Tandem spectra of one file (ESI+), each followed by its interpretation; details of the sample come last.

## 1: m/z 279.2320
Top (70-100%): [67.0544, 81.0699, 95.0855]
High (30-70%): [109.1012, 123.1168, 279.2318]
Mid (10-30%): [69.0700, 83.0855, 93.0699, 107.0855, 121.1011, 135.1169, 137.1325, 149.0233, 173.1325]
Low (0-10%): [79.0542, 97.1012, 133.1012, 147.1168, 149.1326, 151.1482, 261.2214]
Composition C18H31O2+; not identified further. Class: Fatty Acyls. Confidence 1.00. RT = 513 s.
Fragment ions: 67.0544: C5H7+; 69.0700: C5H9+; 79.0542: C6H7+; 81.0699: C6H9+; 83.0855: C6H11+; 93.0699: C7H9+; 95.0855: C7H11+; 97.1012: C7H13+; 107.0855: C8H11+; 109.1012: C8H13+; 121.1011: C9H13+; 123.1168: C9H15+; 133.1012: C10H13+; 135.1169: C10H15+; 137.1325: C10H17+; 147.1168: C11H15+; 149.1326: C11H17+; 151.1482: C11H19+; 261.2214: C18H29O+; 279.2318: C18H31O2+ (precursor)

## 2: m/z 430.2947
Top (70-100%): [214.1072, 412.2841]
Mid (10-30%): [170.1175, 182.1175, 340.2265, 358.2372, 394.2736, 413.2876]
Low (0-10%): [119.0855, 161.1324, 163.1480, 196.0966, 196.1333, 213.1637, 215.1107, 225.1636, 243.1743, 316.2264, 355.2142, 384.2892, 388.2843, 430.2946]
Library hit: CCC(C)c1c(O)c(C(=O)C2C3C(C)CC(C)CC3C=CC2C2(C)OC2C)c(O)n1C; C26H39NO4; [M+H]+. RT = 511 s.
Fragment ions: 119.0855: C9H11+; 161.1324: C12H17+; 163.1480: C12H19+; 170.1175: C9H16NO2+ (*c1c(O)c(C(C)CC)n(C)c1O); 182.1175: C10H16NO2+; 196.0966: C10H14NO3+ (*C(=O)c1c(O)c(C(C)CC)n(C)c1O); 196.1333: C11H18NO2+; 213.1637: C16H21+; 214.1072: C10H16NO4+; 225.1636: C17H21+; 243.1743: C17H23O+; 316.2264: C20H30NO2+; 340.2265: C22H30NO2+; 358.2372: C22H32NO3+ (*C1C=CC2CC(C)CC(C)C2C1C(=O)c1c(O)c(C(C)CC)n(C)c1O); 384.2892: C25H38NO2+; 388.2843: C24H38NO3+; 394.2736: C26H36NO2+; 412.2841: C26H38NO3+; 430.2946: C26H40NO4+ (precursor)

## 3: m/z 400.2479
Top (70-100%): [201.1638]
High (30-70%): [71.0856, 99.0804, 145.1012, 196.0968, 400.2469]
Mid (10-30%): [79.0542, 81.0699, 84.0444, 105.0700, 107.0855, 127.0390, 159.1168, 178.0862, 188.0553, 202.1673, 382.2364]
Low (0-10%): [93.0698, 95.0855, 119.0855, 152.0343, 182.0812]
Tentative: Altersetin (C24H33NO4, [M+H]+), CC=CC=CC1C=CC2CC(C)CCC2C1(C)C(O)=C1C(=O)C(C(C)O)N=C1O, or a close isomer. Ambiguous: CC=CC=CC1C=CC2CC(C)CCC2C1(C)C(=O)c1c(O)[nH]c(C(C)O)c1O fits too. Compound class: Pyrrolines. RT = 515 s.
Fragment ions: 79.0542: C6H7+; 81.0699: C6H9+; 84.0444: C4H6NO+; 93.0698: C7H9+; 95.0855: C7H11+; 105.0700: C8H9+; 107.0855: C8H11+; 119.0855: C9H11+; 145.1012: C11H13+; 152.0343: C7H6NO3+; 159.1168: C12H15+; 178.0862: C10H12NO2+; 182.0812: C9H12NO3+; 196.0968: C10H14NO3+; 201.1638: C15H21+; 382.2364: C24H32NO3+; 400.2469: C24H34NO4+ (precursor)

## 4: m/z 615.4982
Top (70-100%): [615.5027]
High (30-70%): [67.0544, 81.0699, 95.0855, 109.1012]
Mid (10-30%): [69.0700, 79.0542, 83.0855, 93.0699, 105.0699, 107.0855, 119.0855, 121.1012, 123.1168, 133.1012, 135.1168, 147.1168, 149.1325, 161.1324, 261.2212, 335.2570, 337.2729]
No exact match. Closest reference: DG 36:6 ([M+H]+ 613.4827), shifted by +2.0157 (+H2). So [M+H]+ of C39H66O5. Likely change: two more hydrogens (a reduced form). The scaffold is a hypothesis. RT = 514 s.
Fragment ions: 67.0544: C5H7+; 69.0700: C5H9+; 79.0542: C6H7+; 81.0699: C6H9+; 83.0855: C6H11+; 93.0699: C7H9+; 95.0855: C7H11+; 105.0699: C8H9+; 107.0855: C8H11+; 109.1012: C8H13+; 119.0855: C9H11+; 121.1012: C9H13+; 123.1168: C9H15+; 133.1012: C10H13+; 135.1168: C10H15+; 147.1168: C11H15+; 149.1325: C11H17+; 161.1324: C12H17+; 261.2212: C18H29O+; 335.2570: C21H35O3+; 337.2729: C21H37O3+; 615.5027: C39H67O5+ (precursor)

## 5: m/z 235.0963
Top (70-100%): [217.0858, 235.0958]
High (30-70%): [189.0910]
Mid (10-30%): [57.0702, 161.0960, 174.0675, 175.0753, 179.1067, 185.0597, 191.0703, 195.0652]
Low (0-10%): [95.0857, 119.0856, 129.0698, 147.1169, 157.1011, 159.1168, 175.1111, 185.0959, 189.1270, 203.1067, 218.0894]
C13H15O4+; most likely C13H14O4 as [M+H]+. No structure assigned. Confidence 0.84. RT = 516 s.
Fragment ions: 57.0702: C4H9+; 157.1011: C12H13+; 161.0960: C11H13O+; 174.0675: C11H10O2+•; 175.0753: C11H11O2+; 179.1067: C11H15O2+; 185.0597: C12H9O2+; 189.0910: C12H13O2+; 191.0703: C11H11O3+; 195.0652: C10H11O4+; 217.0858: C13H13O3+; 235.0958: C13H15O4+ (precursor)

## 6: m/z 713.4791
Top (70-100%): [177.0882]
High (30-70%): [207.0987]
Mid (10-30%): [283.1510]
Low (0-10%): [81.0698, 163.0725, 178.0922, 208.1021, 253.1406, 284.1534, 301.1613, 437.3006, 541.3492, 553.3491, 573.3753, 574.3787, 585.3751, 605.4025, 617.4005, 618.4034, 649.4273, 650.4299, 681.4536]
Unassigned. RT = 521 s

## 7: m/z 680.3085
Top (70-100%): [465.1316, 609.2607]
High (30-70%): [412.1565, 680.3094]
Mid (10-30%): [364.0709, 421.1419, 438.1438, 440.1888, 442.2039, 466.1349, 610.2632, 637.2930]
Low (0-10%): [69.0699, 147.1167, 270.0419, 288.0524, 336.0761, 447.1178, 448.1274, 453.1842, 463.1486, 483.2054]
No confident match or formula. RT = 516 s

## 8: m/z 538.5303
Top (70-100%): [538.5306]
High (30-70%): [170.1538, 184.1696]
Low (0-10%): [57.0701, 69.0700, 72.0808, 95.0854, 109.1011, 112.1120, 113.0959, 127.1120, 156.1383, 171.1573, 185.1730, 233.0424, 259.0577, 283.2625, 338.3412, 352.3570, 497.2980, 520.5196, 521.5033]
C33H68N3O2+; most likely C33H67N3O2 as [M+H]+. No structure assigned. Confidence 0.83. RT = 516 s.
Fragment ions: 72.0808: C4H10N+; 127.1120: C8H15O+; 156.1383: C9H18NO+; 170.1538: C10H20NO+; 184.1696: C11H22NO+; 338.3412: C22H44NO+; 352.3570: C23H46NO+; 520.5196: C33H66N3O+; 521.5033: C33H65N2O2+; 538.5306: C33H68N3O2+ (precursor)

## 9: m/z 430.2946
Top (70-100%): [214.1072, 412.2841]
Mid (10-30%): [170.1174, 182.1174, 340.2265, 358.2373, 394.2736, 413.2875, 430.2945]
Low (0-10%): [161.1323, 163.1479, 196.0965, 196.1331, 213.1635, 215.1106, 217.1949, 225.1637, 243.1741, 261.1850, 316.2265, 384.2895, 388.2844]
C26H39NO4, [M+H]+, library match (level 2). SMILES CCC(C)c1c(O)c(C(=O)C2C3C(C)CC(C)CC3C=CC2C2(C)OC2C)c(O)n1C. RT = 521 s.
Fragment ions: 161.1323: C12H17+; 163.1479: C12H19+; 170.1174: C9H16NO2+ (*c1c(O)c(C(C)CC)n(C)c1O); 182.1174: C10H16NO2+; 196.0965: C10H14NO3+ (*C(=O)c1c(O)c(C(C)CC)n(C)c1O); 196.1331: C11H18NO2+; 213.1635: C16H21+; 214.1072: C10H16NO4+; 217.1949: C16H25+; 225.1637: C17H21+; 243.1741: C17H23O+; 261.1850: C17H25O2+ (*C(=O)C1C2C(C)CC(C)CC2C=CC1C1(C)OC1C); 316.2265: C20H30NO2+; 340.2265: C22H30NO2+; 358.2373: C22H32NO3+ (*C1C=CC2CC(C)CC(C)C2C1C(=O)c1c(O)c(C(C)CC)n(C)c1O); 384.2895: C25H38NO2+; 388.2844: C24H38NO3+; 394.2736: C26H36NO2+; 412.2841: C26H38NO3+; 430.2945: C26H40NO4+ (precursor)

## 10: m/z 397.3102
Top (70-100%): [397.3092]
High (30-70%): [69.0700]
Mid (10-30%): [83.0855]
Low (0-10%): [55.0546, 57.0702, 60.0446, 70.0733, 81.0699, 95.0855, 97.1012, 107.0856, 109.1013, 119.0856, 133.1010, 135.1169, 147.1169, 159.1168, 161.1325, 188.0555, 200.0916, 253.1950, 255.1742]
Composition C27H41O2+; not identified further. Confidence 0.99. RT = 515 s.
Fragment ions: 55.0546: C4H7+; 57.0702: C4H9+; 69.0700: C5H9+; 81.0699: C6H9+; 83.0855: C6H11+; 95.0855: C7H11+; 97.1012: C7H13+; 107.0856: C8H11+; 109.1013: C8H13+; 119.0856: C9H11+; 133.1010: C10H13+; 135.1169: C10H15+; 147.1169: C11H15+; 159.1168: C12H15+; 161.1325: C12H17+; 253.1950: C19H25+; 255.1742: C18H23O+; 397.3092: C27H41O2+ (precursor)

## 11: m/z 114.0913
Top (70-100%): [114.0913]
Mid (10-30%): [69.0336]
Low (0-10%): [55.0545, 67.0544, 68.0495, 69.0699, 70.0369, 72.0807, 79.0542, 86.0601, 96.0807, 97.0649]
Composition C6H12NO+; not identified further. Confidence 1.00. RT = 511 s.
Fragment ions: 55.0545: C4H7+; 67.0544: C5H7+; 68.0495: C4H6N+; 69.0336: C4H5O+; 69.0699: C5H9+; 72.0807: C4H10N+; 79.0542: C6H7+; 86.0601: C4H8NO+; 96.0807: C6H10N+; 97.0649: C6H9O+; 114.0913: C6H12NO+ (precursor)

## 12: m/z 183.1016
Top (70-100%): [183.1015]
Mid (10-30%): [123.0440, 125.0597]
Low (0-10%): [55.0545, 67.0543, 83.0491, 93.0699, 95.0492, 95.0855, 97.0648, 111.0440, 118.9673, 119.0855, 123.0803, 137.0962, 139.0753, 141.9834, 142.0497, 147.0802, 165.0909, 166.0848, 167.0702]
C10H15O3+; most likely C10H14O3 as [M+H]+. No structure assigned. Confidence 0.85. RT = 513 s.
Fragment ions: 55.0545: C4H7+; 67.0543: C5H7+; 83.0491: C5H7O+; 93.0699: C7H9+; 95.0492: C6H7O+; 95.0855: C7H11+; 97.0648: C6H9O+; 111.0440: C6H7O2+; 119.0855: C9H11+; 123.0440: C7H7O2+; 123.0803: C8H11O+; 125.0597: C7H9O2+; 137.0962: C9H13O+; 139.0753: C8H11O2+; 147.0802: C10H11O+; 165.0909: C10H13O2+; 167.0702: C9H11O3+; 183.1015: C10H15O3+ (precursor)

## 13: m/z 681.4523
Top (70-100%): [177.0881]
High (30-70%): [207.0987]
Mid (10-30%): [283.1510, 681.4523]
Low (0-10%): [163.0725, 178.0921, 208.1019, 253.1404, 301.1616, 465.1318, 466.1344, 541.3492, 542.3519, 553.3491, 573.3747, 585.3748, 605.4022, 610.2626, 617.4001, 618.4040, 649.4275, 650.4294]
Unassigned. RT = 522 s

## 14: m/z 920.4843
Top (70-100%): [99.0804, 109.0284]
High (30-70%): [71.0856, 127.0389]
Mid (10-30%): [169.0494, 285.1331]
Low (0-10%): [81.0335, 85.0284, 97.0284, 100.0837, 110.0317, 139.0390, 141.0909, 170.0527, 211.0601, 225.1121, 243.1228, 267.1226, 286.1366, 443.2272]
C44H74NO19+; most likely C44H70O19 as [M+NH4]+. No structure assigned. Class: Saccharolipids. Confidence 0.92. RT = 515 s.
Fragment ions: 71.0856: C5H11+; 81.0335: C5H5O+; 85.0284: C4H5O2+; 97.0284: C5H5O2+; 99.0804: C6H11O+; 109.0284: C6H5O2+; 127.0389: C6H7O3+; 139.0390: C7H7O3+; 169.0494: C8H9O4+; 285.1331: C14H21O6+

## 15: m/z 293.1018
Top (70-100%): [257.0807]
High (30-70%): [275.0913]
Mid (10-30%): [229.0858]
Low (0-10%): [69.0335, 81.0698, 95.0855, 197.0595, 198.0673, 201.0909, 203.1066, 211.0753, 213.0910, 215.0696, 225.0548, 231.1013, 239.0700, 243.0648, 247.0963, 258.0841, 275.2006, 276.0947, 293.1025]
Putatively Altenuene (C15H16O6, [M+H]+): COc1cc(O)c2c(c1)C1=CC(O)C(O)CC1(C)OC2=O. Class: Organoheterocyclic compounds > Benzopyrans. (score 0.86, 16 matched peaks). RT = 512 s.
Fragment ions: 69.0335: C4H5O+; 197.0595: C13H9O2+; 201.0909: C13H13O2+; 203.1066: C13H15O2+; 211.0753: C14H11O2+; 213.0910: C14H13O2+; 215.0696: C13H11O3+; 225.0548: C14H9O3+; 229.0858: C14H13O3+; 231.1013: C14H15O3+; 239.0700: C15H11O3+; 257.0807: C15H13O4+; 275.0913: C15H15O5+; 293.1025: C15H17O6+ (precursor)

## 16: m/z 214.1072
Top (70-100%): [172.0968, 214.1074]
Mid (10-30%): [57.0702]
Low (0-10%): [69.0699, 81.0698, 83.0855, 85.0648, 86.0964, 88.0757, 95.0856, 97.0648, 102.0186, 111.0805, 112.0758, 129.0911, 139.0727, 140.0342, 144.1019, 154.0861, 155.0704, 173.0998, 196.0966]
Composition C10H16NO4+; not identified further. Confidence 1.00. RT = 511 s.
Fragment ions: 57.0702: C4H9+; 85.0648: C5H9O+; 86.0964: C5H12N+; 140.0342: C6H6NO3+; 172.0968: C8H14NO3+; 196.0966: C10H14NO3+; 214.1074: C10H16NO4+ (precursor)

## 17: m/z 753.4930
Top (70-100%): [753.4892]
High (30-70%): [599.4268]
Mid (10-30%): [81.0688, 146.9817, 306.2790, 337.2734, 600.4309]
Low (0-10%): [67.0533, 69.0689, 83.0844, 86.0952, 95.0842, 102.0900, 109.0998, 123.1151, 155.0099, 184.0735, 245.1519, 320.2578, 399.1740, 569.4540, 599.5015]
Not annotated. RT = 519 s

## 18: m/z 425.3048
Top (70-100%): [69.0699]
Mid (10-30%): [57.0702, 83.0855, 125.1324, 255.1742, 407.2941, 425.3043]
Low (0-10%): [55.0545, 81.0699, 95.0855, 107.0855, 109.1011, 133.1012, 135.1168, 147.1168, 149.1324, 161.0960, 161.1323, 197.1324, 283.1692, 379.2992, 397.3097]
Composition C28H41O3+; not identified further. Confidence 0.99. RT = 517 s.
Fragment ions: 55.0545: C4H7+; 57.0702: C4H9+; 69.0699: C5H9+; 81.0699: C6H9+; 83.0855: C6H11+; 95.0855: C7H11+; 107.0855: C8H11+; 109.1011: C8H13+; 125.1324: C9H17+; 133.1012: C10H13+; 135.1168: C10H15+; 147.1168: C11H15+; 149.1324: C11H17+; 161.0960: C11H13O+; 161.1323: C12H17+; 197.1324: C15H17+; 255.1742: C18H23O+; 283.1692: C19H23O2+; 379.2992: C27H39O+; 397.3097: C27H41O2+; 407.2941: C28H39O2+; 425.3043: C28H41O3+ (precursor)

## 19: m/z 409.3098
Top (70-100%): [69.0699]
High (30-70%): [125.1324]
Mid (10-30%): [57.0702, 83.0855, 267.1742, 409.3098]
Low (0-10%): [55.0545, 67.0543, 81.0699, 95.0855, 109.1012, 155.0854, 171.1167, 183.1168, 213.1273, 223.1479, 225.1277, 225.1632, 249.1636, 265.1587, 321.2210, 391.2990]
Composition C28H41O2+; not identified further. Confidence 0.97. RT = 509 s.
Fragment ions: 57.0702: C4H9+; 69.0699: C5H9+; 81.0699: C6H9+; 83.0855: C6H11+; 109.1012: C8H13+; 125.1324: C9H17+; 155.0854: C12H11+; 171.1167: C13H15+; 183.1168: C14H15+; 249.1636: C19H21+; 265.1587: C19H21O+; 267.1742: C19H23O+; 391.2990: C28H39O+; 409.3098: C28H41O2+ (precursor)
Structure candidates for C28H40O2 [M+H]+, most likely first: Tricholimbrin C, Cc1c2c(cc3c1CCC1(C)C3C(=O)CC1C(C)C=CC(C)C(C)C)CCC(O)C2, p=8%; Citreoanthrasteroide A, Cc1c2c(cc3c1C(=O)CC1(C)C3CCC1C(C)C=CC(C)C(C)C)CCC(O)C2, p=3%; not listed, p=89%

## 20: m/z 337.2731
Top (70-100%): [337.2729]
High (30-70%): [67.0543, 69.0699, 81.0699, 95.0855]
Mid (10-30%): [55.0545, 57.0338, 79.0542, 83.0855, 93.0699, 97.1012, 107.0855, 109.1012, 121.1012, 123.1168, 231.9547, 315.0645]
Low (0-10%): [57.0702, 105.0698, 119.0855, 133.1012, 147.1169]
Composition C21H37O3+; not identified further. Confidence 1.00. RT = 517 s.
Fragment ions: 55.0545: C4H7+; 57.0338: C3H5O+; 57.0702: C4H9+; 67.0543: C5H7+; 69.0699: C5H9+; 79.0542: C6H7+; 81.0699: C6H9+; 83.0855: C6H11+; 93.0699: C7H9+; 95.0855: C7H11+; 97.1012: C7H13+; 105.0698: C8H9+; 107.0855: C8H11+; 109.1012: C8H13+; 119.0855: C9H11+; 121.1012: C9H13+; 123.1168: C9H15+; 133.1012: C10H13+; 147.1169: C11H15+; 337.2729: C21H37O3+ (precursor)

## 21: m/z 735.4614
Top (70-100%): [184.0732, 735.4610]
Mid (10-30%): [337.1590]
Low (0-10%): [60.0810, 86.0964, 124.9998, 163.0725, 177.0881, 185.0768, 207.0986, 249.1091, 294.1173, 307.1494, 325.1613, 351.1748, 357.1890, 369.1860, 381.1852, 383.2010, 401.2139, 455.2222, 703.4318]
Not annotated. RT = 522 s

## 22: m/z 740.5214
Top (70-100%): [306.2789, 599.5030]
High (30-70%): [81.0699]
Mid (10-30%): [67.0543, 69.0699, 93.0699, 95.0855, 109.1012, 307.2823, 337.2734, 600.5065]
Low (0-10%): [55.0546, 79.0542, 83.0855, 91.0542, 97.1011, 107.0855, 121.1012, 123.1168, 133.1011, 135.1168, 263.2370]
Lipid: PE 36:4 (C41H74NO8P, [M+H]+). Sum composition; the individual chains are not resolved. RT = 516 s.
Fragment ions: 55.0546: C4H7+; 67.0543: C5H7+; 69.0699: C5H9+; 79.0542: C6H7+; 81.0699: C6H9+; 83.0855: C6H11+; 93.0699: C7H9+; 95.0855: C7H11+; 97.1011: C7H13+; 107.0855: C8H11+; 109.1012: C8H13+; 121.1012: C9H13+; 123.1168: C9H15+; 133.1011: C10H13+; 135.1168: C10H15+; 263.2370: C18H31O+; 306.2789: C20H36NO+; 337.2734: C21H37O3+; 599.5030: C39H67O4+

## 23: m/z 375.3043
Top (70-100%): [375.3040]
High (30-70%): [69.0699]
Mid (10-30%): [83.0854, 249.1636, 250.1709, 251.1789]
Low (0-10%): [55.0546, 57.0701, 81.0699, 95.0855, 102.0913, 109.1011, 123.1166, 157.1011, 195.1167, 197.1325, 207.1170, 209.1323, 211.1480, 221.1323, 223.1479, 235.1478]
Composition C28H39+; not identified further. Confidence 1.00. RT = 520 s.
Fragment ions: 55.0546: C4H7+; 57.0701: C4H9+; 69.0699: C5H9+; 81.0699: C6H9+; 83.0854: C6H11+; 95.0855: C7H11+; 109.1011: C8H13+; 123.1166: C9H15+; 157.1011: C12H13+; 195.1167: C15H15+; 197.1325: C15H17+; 207.1170: C16H15+; 209.1323: C16H17+; 211.1480: C16H19+; 221.1323: C17H17+; 223.1479: C17H19+; 235.1478: C18H19+; 249.1636: C19H21+; 250.1709: C19H22+•; 251.1789: C19H23+; 375.3040: C28H39+ (precursor)

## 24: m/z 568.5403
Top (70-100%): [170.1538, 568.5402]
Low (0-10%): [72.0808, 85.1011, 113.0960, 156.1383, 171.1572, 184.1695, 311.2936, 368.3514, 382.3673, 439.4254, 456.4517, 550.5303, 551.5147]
Ion formula probably C34H70N3O3+. This ion alone may not settle the call. Confidence 0.65. RT = 514 s.
Fragment ions: 113.0960: C7H13O+; 170.1538: C10H20NO+; 184.1695: C11H22NO+; 382.3673: C24H48NO2+; 568.5402: C34H70N3O3+ (precursor)

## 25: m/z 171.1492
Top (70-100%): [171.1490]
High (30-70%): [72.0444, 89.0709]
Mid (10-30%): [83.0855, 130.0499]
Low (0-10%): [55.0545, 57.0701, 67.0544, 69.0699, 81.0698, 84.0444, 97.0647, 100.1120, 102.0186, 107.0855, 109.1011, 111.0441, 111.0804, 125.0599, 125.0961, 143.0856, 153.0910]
C9H19N2O+; most likely C9H18N2O as [M+H]+. No structure assigned. Confidence 0.94. RT = 518 s.
Fragment ions: 55.0545: C4H7+; 69.0699: C5H9+; 72.0444: C3H6NO+; 83.0855: C6H11+; 84.0444: C4H6NO+; 89.0709: C3H9N2O+; 100.1120: C6H14N+; 107.0855: C8H11+; 109.1011: C8H13+; 111.0804: C7H11O+; 171.1490: C9H19N2O+ (precursor)
Structure candidates for C9H18N2O [M+H]+, most likely first: 3-Cyclohexyl-1,1-dimethylurea, CN(C)C(=O)NC1CCCCC1, p=14%; not listed, p=86%

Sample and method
Source: Alternaria
MS platform: Q Exactive
Study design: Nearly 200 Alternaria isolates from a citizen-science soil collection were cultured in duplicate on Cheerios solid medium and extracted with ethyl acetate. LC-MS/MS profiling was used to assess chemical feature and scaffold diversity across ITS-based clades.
Time: 3 weeks
Material: fungal culture extract
Extract: ethyl acetate
Method: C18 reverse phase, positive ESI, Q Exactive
Study: Chemical and Genetic Fungal Diversity
Accession: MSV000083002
